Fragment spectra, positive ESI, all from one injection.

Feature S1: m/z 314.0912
136.062 100 C5H6N5+ protonated adenine
97.029 57 C5H5O2+
314.092 40 precursor
296.081 9
143.016 5 C6H7O2S+
164.057 5 C6H6N5O+
179.037 5
What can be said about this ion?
[M+H]+, C11H15N5O4S, n1cnc(N)c2ncn(C3OC(CS(C)=O)C(O)C3O)c12, 5'-Deoxy-5'-(methylsulfinyl)adenosine [level 2]. tR 161 s.

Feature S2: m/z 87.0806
69.070 100 C5H9+
72.938 38
53.003 18
87.081 17 precursor
59.050 4 C3H7O+
Which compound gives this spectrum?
Likely formula C5H10O ([M+H]+, ion C5H11O+). tR 166 s.
Structure candidates for C5H10O [M+H]+, most likely first: 0.18 Cyclopentanol, OC1CCCC1; 0.05 2-methyl-3-buten-2-ol, C=CC(C)(C)O; 0.77 none of these

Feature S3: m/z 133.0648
133.065 100 precursor
105.070 37 C8H9+
57.935 7
118.061 6
73.930 6
116.058 4
72.938 4
114.956 3
90.948 2
79.055 2 C6H7+
73.938 2
115.964 2
103.054 2 C8H7+
55.018 2 C3H3O+
91.054 2 C7H7+
115.054 2 C9H7+
Annotation?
Ion formula C9H9O+; adduct and structure open. tR 177 s.

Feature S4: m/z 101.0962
83.086 100 C6H11+
55.055 79 C4H7+
101.096 17 precursor
59.050 10 C3H7O+
Annotation?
Likely formula C6H12O ([M+H]+, ion C6H13O+). tR 164 s.

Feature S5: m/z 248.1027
248.103 100 precursor
130.050 45 C5H8NO3+
102.055 26 C4H8NO2+
138.055 24 C7H8NO2+
84.045 19 C4H6NO+
101.023 19 C4H5O3+
166.050 19 C8H8NO3+
148.061 15
184.061 14
219.076 13 C11H11N2O3+
162.055 10 C9H8NO2+
230.066 10
212.055 8
176.071 7 C10H10NO2+
202.071 6
187.087 4 C11H11N2O+
191.082 3 C10H11N2O2+
205.097 3 C11H13N2O2+
What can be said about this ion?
Likely formula C12H13N3O3 ([M+H]+, ion C12H14N3O3+). tR 130 s.

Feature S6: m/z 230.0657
138.055 100 C7H8NO2+
100.076 44 C5H10NO+
166.050 39 C8H8NO3+
102.055 25 C4H8NO2+
84.045 15 C4H6NO+
184.061 13 C8H10NO4+
130.050 11 C5H8NO3+
101.023 8 C4H5O3+
85.029 7 C4H5O2+
100.039 6 C4H6NO2+
114.091 5 C6H12NO+
Identity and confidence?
Ion formula C9H12NO6+; adduct and structure open. Likely class: Carboxylic acids and derivatives. tR 133 s.

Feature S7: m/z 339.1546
160.076 100 C10H10NO+
322.128 29 C16H20NO6+
339.155 28 precursor
177.102 23 C10H13N2O+
Identity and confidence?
Ion formula C16H23N2O6+; adduct and structure open. tR 148 s.

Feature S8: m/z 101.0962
83.086 100 C6H11+
55.055 70 C4H7+
101.096 16 precursor
73.029 12
59.050 8 C3H7O+
55.018 8
What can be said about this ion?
Likely formula C6H12O ([M+H]+, ion C6H13O+). tR 111 s.

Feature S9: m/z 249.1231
202.086 100 C12H12NO2+
249.123 40 precursor
231.113 24 C13H15N2O2+
176.071 15 C10H10NO2+
84.960 5
205.097 4 C11H13N2O2+
Identity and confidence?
Likely formula C13H16N2O3 ([M+H]+, ion C13H17N2O3+). tR 122 s.

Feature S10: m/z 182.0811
136.076 100 C8H10NO+
165.055 44 C9H9O3+
123.044 33 C7H7O2+
147.044 19 C9H7O2+
119.049 17 C8H7O+
91.054 4 C7H7+
What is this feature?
[M+H]+ of Tyrosine (C9H11NO3); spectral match. NC(Cc1ccc(O)cc1)C(=O)O. tR 107 s.

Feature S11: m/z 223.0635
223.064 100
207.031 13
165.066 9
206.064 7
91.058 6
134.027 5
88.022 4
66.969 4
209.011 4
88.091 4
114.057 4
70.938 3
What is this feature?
Not annotated. tR 150 s.

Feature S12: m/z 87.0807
69.070 100 C5H9+
72.938 43
53.003 16
87.081 15 precursor
Which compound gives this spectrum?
Likely formula C5H10O ([M+H]+, ion C5H11O+). tR 124 s.
Structure candidates for C5H10O [M+H]+, most likely first: 0.18 Cyclopentanol, OC1CCCC1; 0.05 2-methyl-3-buten-2-ol, C=CC(C)(C)O; 0.77 none of these

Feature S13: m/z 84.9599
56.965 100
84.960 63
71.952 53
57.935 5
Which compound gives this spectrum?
No annotation. tR 164 s.

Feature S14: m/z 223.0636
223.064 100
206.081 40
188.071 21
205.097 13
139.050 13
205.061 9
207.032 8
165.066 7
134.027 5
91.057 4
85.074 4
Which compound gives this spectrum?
No confident match or formula. tR 155 s.

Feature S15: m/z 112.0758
70.066 100 C4H8N+
70.942 27
112.076 22 precursor
88.953 18
Identity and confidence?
Ion formula C6H10NO+; adduct and structure open. tR 127 s.
Structure candidates for C6H11NO2 [M+H-H2O]+, most likely first: 0.17 vigabatrin, C=CC(N)CCC(=O)O; 0.83 none of these

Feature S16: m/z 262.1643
262.165 100 precursor
85.029 71 C4H5O2+
145.050 24 C6H9O4+
60.081 13 C3H10N+
185.081 4 C9H13O4+
84.960 4
What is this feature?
Fragments are those of a acylcarnitine. Mass fits CAR 5:0;O, C12H23NO5, as [M+H]+. tR 185 s.

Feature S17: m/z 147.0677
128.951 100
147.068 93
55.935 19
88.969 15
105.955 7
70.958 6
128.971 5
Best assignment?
No annotation. tR 185 s.

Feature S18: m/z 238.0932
238.093 100 precursor
220.083 55 C9H10N5O2+
194.067 20 C7H8N5O2+
178.072 19 C7H8N5O+
192.088 18 C8H10N5O+
202.073 6 C9H8N5O+
177.065 5
Best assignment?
Neutral formula C9H11N5O3 ([M+H]+); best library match Biopterin, SMILES CC(O)C(O)c1cnc2[nH]c(N)nc(=O)c2n1. tR 125 s.

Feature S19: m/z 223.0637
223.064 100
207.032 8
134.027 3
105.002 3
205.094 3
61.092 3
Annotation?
Not annotated. tR 127 s.

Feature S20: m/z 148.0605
84.045 100 C4H6NO+
102.055 32 C4H8NO2+
130.050 24 C5H8NO3+
81.001 12
148.061 5 precursor
97.008 5
130.966 4
Identity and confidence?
C5H9NO4, seen as [M+H]+. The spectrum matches glutamic acid, NC(CCC(=O)O)C(=O)O (MSI level 2). tR 130 s.

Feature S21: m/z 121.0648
121.065 100 precursor
93.070 58 C7H9+
103.054 44 C8H7+
91.054 33 C7H7+
84.960 19
53.039 11 C4H5+
95.049 10 C6H7O+
105.070 9
79.055 6 C6H7+
61.928 5
102.970 3
Best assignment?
Ion formula C8H9O+; adduct and structure open. tR 119 s.

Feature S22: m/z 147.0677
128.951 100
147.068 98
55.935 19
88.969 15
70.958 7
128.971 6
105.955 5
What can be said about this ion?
No confident match or formula. tR 180 s.

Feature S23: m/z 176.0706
176.071 100 precursor
148.076 16 C9H10NO+
148.039 10 C8H6NO2+
134.060 6 C8H8NO+
158.060 6 C10H8NO+
130.065 3 C9H8N+
107.024 3
166.061 2
84.045 2 C4H6NO+
109.040 2
125.003 1
131.049 1 C9H7O+
120.081 1 C8H10N+
133.052 1
106.992 1
158.129 1
159.044 1 C10H7O2+
116.071 1
Which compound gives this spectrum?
Likely formula C10H9NO2 ([M+H]+, ion C10H10NO2+). tR 146 s.

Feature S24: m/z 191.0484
88.022 100 C3H6NS+
191.049 12 precursor
76.040 10 C2H6NO2+
76.022 9 C2H6NS+
174.022 8 C6H8NO3S+
What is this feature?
Ion formula C6H11N2O3S+; adduct and structure open. Likely class: Carboxylic acids and derivatives. tR 114 s.

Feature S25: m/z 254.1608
254.161 100 precursor
195.113 30 C10H15N2O2+
194.129 29 C10H16N3O+
237.135 5 C11H17N4O2+
220.108 3
167.118 3 C9H15N2O+
166.134 2 C9H16N3+
70.065 1 C4H8N+
212.140 1 C10H18N3O2+
Best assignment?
Likely formula C11H19N5O2 ([M+H]+, ion C11H20N5O2+). tR 174 s.
Structure candidates for C11H19N5O2 [M+H]+, most likely first: 0.48 Verpacamide A, NC(N)=NCCCC1NC(=O)C2CCCN2C1=O; 0.52 none of these

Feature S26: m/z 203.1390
112.076 100 C6H10NO+
203.139 41 precursor
70.066 25 C4H8N+
186.113 20 C9H16NO3+
144.102 11 C7H14NO2+
129.102 10 C6H13N2O+
127.075 6 C7H11O2+
154.086 5 C8H12NO2+
Best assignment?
Ion formula C9H19N2O3+; adduct and structure open. Likely class: Carboxylic acids and derivatives. tR 123 s.

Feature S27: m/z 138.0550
138.055 100 precursor
56.050 76 C3H6N+
96.045 23 C5H6NO+
110.060 23 C6H8NO+
96.089 14
67.055 12 C5H7+
55.018 10 C3H3O+
114.971 9
82.074 9
95.086 9
82.066 7 C5H8N+
81.070 6
84.045 5 C4H6NO+
120.044 4 C7H6NO+
Identity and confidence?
Ion formula C7H8NO2+; adduct and structure open. Possibly formed in the source. tR 131 s.

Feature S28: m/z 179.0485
76.022 100 C2H6NS+
116.017 31 C4H6NOS+
162.022 20 C5H8NO3S+
144.012 15 C5H6NO2S+
58.996 11 C2H3S+
Best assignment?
Putatively Cys-gly (C5H10N2O3S, [M+H]+): NC(CS)C(O)=NCC(=O)O. tR 109 s.

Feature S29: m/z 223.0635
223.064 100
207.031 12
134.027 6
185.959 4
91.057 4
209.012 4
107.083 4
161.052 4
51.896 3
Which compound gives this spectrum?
Not annotated. tR 144 s.

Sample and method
Source: Caenorhabditis elegans
MS platform: Q Exactive HF
Sample metadata: genotype: wild type; material: worm body (endo-metabolome); strain: N2 (wild type); method: positive mode, MS2 top10
Dataset: Serotonin biosynthesis and metabolism in C. elegans
Accession: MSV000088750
